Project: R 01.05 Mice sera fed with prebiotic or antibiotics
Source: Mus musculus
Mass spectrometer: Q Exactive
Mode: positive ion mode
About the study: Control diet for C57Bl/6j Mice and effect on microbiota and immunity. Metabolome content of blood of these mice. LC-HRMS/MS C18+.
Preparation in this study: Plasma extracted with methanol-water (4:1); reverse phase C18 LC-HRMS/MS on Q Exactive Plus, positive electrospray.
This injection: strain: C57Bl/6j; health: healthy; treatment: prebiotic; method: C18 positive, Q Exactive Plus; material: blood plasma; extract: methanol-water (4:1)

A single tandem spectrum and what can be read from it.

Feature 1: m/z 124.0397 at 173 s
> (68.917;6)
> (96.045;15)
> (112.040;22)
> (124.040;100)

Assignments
1 (124.0397): The ion is C6H6NO2+.
Peaks: 96.045: C5H6NO+ | 124.040: C6H6NO2+ (precursor)
